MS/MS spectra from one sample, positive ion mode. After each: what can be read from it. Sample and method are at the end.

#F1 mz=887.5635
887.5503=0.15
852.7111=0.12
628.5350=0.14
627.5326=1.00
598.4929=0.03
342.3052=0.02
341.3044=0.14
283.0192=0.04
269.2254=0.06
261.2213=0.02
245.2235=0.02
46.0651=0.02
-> C47H84O13P+; most likely C47H83O13P as [M+H]+. No structure assigned. Class: Glycerophospholipids. It comes off at 67.7 min.
Peak formulas, by exact mass: 627.5326 C41H71O4+; 341.3044 C21H41O3+; 269.2254 C20H29+

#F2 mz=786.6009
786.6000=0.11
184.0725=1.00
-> Level 3: PC 36:2 | C44H84NO8P | [M+H]+. It comes off at 64.5 min.
Peak formulas, by exact mass: 786.6000 C44H85NO8P+ precursor; 184.0725 C5H15NO4P+

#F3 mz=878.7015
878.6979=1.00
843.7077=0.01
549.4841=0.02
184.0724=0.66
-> [M+H]+ of PC O-44:5, C52H96NO7P (rule-based lipid annotation). It comes off at 67.0 min.
Peak formulas, by exact mass: 878.6979 C52H97NO7P+ precursor; 184.0724 C5H15NO4P+

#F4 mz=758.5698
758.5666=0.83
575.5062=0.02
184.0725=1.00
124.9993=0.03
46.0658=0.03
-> Fragments are those of a phosphatidylcholine. Mass fits PC 34:2, C42H80NO8P, as [M+H]+. It comes off at 67.1 min.
Peak formulas, by exact mass: 758.5666 C42H81NO8P+ precursor; 184.0725 C5H15NO4P+

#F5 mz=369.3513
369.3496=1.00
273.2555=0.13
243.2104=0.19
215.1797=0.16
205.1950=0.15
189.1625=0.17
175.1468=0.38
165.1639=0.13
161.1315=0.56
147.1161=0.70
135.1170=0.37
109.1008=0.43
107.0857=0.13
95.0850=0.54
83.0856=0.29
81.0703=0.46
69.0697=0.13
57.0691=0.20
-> The ion is C27H45+. It comes off at 68.8 min.
Peak formulas, by exact mass: 369.3496 C27H45+ precursor; 243.2104 C18H27+; 215.1797 C16H23+; 205.1950 C15H25+; 189.1625 C14H21+; 175.1468 C13H19+; 165.1639 C12H21+; 161.1315 C12H17+; 147.1161 C11H15+; 135.1170 C10H15+; 109.1008 C8H13+; 107.0857 C8H11+; 95.0850 C7H11+; 83.0856 C6H11+; 81.0703 C6H9+; 69.0697 C5H9+; 57.0691 C4H9+

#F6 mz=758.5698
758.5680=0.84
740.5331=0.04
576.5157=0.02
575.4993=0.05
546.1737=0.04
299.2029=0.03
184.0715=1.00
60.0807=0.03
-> phosphatidylcholine; PC 34:2; C42H80NO8P; [M+H]+. It comes off at 65.9 min.
Peak formulas, by exact mass: 758.5680 C42H81NO8P+ precursor; 575.4993 C37H67O4+

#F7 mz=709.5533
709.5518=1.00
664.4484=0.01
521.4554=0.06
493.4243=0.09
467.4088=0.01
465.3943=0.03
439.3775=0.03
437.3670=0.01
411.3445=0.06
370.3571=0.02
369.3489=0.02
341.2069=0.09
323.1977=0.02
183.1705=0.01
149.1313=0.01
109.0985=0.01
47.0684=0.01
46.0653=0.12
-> Unknown. It comes off at 70.2 min.

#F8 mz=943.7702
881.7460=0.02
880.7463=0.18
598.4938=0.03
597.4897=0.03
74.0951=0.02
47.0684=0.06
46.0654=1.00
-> Unassigned. It comes off at 71.1 min.

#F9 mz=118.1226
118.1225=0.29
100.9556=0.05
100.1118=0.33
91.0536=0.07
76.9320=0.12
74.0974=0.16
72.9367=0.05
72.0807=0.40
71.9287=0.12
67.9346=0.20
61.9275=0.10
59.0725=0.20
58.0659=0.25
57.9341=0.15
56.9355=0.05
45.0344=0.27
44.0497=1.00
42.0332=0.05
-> The ion is C6H16NO+. This ion alone may not settle the call. It comes off at 72.7 min.
Peak formulas, by exact mass: 118.1225 C6H16NO+ precursor; 100.1118 C6H14N+ loss of H2O; 72.0807 C4H10N+ loss of C2H6O; 58.0659 C3H8N+ loss of C3H8O; 44.0497 C2H6N+ loss of C4H10O; 42.0332 C2H4N+ loss of C4H12O

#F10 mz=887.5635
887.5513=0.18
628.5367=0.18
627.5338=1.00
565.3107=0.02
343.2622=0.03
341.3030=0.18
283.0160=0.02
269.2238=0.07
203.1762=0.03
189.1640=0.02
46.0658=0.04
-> C47H84O13P+; most likely C47H83O13P as [M+H]+. No structure assigned. Class: Glycerophospholipids. It comes off at 67.1 min.
Peak formulas, by exact mass: 627.5338 C41H71O4+; 341.3030 C21H41O3+

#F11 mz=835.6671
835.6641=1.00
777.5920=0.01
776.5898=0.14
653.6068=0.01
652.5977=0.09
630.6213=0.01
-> Lipid SM 42:2;O2 (C47H93N2O6P, [M+Na]+); chains and positions are not fixed. It comes off at 64.2 min.
Peak formulas, by exact mass: 835.6641 C47H93N2NaO6P+ precursor; 776.5898 C44H84NNaO6P+ loss of C3H9N; 652.5977 C42H79NNaO2+

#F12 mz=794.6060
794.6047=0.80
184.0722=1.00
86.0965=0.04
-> C46H85NO7P+; most likely C46H84NO7P as [M+H]+. No structure assigned. Class: Glycerophospholipids. It comes off at 62.9 min.
Peak formulas, by exact mass: 794.6047 C46H85NO7P+ precursor; 184.0722 C5H15NO4P+

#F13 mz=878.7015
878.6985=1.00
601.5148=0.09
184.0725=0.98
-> Level 3: PC O-44:5 | C52H96NO7P | [M+H]+. It comes off at 65.9 min.
Peak formulas, by exact mass: 878.6985 C52H97NO7P+ precursor; 601.5148 C39H69O4+; 184.0725 C5H15NO4P+

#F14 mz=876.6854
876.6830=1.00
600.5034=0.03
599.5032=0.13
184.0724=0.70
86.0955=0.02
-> [M+H]+ of PC O-44:6, C52H94NO7P (rule-based lipid annotation). It comes off at 65.0 min.
Peak formulas, by exact mass: 876.6830 C52H95NO7P+ precursor; 599.5032 C39H67O4+; 184.0724 C5H15NO4P+

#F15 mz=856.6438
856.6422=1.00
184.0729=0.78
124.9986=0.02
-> Unassigned. It comes off at 63.8 min.

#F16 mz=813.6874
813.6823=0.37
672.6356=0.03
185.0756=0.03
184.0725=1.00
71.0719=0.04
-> [M+H]+ of SM 42:2;O2, C47H93N2O6P (rule-based lipid annotation). It comes off at 65.9 min.
Peak formulas, by exact mass: 813.6823 C47H94N2O6P+ precursor; 184.0725 C5H15NO4P+

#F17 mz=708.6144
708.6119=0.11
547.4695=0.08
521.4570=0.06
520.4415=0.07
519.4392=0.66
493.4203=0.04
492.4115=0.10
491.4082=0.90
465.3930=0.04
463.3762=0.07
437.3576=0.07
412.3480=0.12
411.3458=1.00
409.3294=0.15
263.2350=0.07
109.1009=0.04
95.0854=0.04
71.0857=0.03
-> Level 3: TG 40:2 | C43H78O6 | [M+NH4]+. It comes off at 68.2 min.
Peak formulas, by exact mass: 708.6119 C43H82NO6+ precursor; 547.4695 C35H63O4+; 521.4570 C33H61O4+; 519.4392 C33H59O4+; 491.4082 C31H55O4+; 465.3930 C29H53O4+; 463.3762 C29H51O4+; 411.3458 C25H47O4+; 409.3294 C25H45O4+

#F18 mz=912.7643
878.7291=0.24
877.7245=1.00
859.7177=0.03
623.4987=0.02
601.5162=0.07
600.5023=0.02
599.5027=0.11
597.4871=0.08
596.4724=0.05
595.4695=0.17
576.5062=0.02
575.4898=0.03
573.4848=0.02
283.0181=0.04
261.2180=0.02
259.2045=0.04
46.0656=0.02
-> [M+NH4]+ of C57H98O7. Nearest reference: TG 54:6;O; the fit is partial. Sum composition; the individual chains are not resolved. It comes off at 69.2 min.
Peak formulas, by exact mass: 877.7245 C57H97O6+ loss of H2O + NH3; 859.7177 C57H95O5+ loss of 2 H2O + NH3; 601.5162 C39H69O4+; 599.5027 C39H67O4+; 597.4871 C39H65O4+; 595.4695 C39H63O4+; 259.2045 C18H27O+

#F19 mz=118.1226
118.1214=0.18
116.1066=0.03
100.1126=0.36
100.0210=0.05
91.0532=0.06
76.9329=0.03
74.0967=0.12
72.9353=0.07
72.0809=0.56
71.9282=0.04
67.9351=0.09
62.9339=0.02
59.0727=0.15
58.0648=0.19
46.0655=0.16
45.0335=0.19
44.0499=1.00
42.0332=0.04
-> C6H15NO, seen as [M+H]+. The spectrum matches N,N-Diethylethanolamine, CCN(CC)CCO (MSI level 2). It comes off at 73.5 min.
Peak formulas, by exact mass: 118.1214 C6H16NO+ precursor; 100.1126 C6H14N+ loss of H2O; 74.0967 C4H12N+ loss of C2H4O; 72.0809 C4H10N+ loss of C2H6O; 58.0648 C3H8N+ loss of C3H8O; 46.0655 C2H8N+ loss of C4H8O; 45.0335 C2H5O+ loss of C4H11N; 44.0499 C2H6N+ loss of C4H10O

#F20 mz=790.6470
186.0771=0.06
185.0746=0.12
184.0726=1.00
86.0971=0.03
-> Not annotated. It comes off at 64.3 min.

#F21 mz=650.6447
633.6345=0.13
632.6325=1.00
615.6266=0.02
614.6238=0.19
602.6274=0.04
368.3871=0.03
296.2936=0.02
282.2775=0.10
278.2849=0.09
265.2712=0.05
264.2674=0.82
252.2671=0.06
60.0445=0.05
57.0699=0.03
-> Level 3: Cer 18:1;O2/24:0 | C42H83NO3 | [M+H]+. Double-bond positions are not determined. It comes off at 66.2 min.
Peak formulas, by exact mass: 632.6325 C42H82NO2+ loss of H2O; 614.6238 C42H80NO+ loss of 2 H2O; 282.2775 C18H36NO+; 278.2849 C19H36N+; 264.2674 C18H34N+; 252.2671 C17H34N+; 60.0445 C2H6NO+

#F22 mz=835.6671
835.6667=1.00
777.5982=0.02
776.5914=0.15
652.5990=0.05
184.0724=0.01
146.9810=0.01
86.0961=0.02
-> Lipid SM 42:2;O2 (C47H93N2O6P, [M+Na]+); chains and positions are not fixed. It comes off at 64.7 min.
Peak formulas, by exact mass: 835.6667 C47H93N2NaO6P+ precursor; 776.5914 C44H84NNaO6P+ loss of C3H9N; 146.9810 C2H5NaO4P+; 86.0961 C5H12N+

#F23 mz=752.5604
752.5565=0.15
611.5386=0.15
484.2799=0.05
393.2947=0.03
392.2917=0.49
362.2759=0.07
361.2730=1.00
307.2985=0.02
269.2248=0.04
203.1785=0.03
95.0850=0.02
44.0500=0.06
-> Lipid PE O-38:5 (C43H78NO7P, [M+H]+); chains and positions are not fixed. It comes off at 62.8 min.
Peak formulas, by exact mass: 752.5565 C43H79NO7P+ precursor; 611.5386 C41H71O3+; 484.2799 C25H43NO6P+; 392.2917 C20H43NO4P+; 361.2730 C23H37O3+; 44.0500 C2H6N+

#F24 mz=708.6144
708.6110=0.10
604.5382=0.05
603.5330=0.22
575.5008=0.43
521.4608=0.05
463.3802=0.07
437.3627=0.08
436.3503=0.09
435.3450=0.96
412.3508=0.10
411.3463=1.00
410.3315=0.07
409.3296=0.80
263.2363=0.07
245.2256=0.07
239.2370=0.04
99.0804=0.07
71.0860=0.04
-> [M+NH4]+ of TG 40:2, C43H78O6 (rule-based lipid annotation). Only the total of carbons and double bonds is known. It comes off at 68.7 min.
Peak formulas, by exact mass: 708.6110 C43H82NO6+ precursor; 603.5330 C39H71O4+; 575.5008 C37H67O4+; 437.3627 C27H49O4+; 435.3450 C27H47O4+; 411.3463 C25H47O4+; 409.3296 C25H45O4+; 263.2363 C18H31O+; 245.2256 C18H29+; 239.2370 C16H31O+; 99.0804 C6H11O+; 71.0860 C5H11+

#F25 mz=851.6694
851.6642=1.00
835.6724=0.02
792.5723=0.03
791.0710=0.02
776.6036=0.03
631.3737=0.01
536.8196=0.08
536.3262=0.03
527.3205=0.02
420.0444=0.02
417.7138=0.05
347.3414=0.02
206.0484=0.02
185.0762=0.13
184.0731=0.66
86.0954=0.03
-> Unknown. It comes off at 64.4 min.

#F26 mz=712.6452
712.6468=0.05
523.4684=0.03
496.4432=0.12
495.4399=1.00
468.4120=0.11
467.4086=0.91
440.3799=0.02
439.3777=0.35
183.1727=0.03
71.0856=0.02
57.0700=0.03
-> [M+NH4]+ of TG 40:0, C43H82O6 (rule-based lipid annotation). Only the total of carbons and double bonds is known. It comes off at 73.2 min.
Peak formulas, by exact mass: 712.6468 C43H86NO6+ precursor; 495.4399 C31H59O4+; 467.4086 C29H55O4+; 439.3777 C27H51O4+

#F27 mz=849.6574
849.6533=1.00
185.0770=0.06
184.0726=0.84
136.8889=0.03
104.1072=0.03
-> Unassigned. It comes off at 64.4 min.

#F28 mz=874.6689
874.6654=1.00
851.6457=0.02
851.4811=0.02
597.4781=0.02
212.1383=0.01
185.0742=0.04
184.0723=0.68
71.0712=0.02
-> [M+H]+ of PC O-44:7, C52H92NO7P (rule-based lipid annotation). It comes off at 64.4 min.
Peak formulas, by exact mass: 874.6654 C52H93NO7P+ precursor; 184.0723 C5H15NO4P+

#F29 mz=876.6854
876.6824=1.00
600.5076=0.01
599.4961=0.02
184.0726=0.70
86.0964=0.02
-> Level 3: PC O-44:6 | C52H94NO7P | [M+H]+. It comes off at 65.6 min.
Peak formulas, by exact mass: 876.6824 C52H95NO7P+ precursor; 184.0726 C5H15NO4P+

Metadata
Organism or sample type: Homo sapiens
Mass spectrometer: 6545 Q-TOF LC/MS
Study: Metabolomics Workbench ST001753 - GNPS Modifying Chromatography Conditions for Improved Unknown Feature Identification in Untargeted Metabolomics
Keywords: GNPS
Accession: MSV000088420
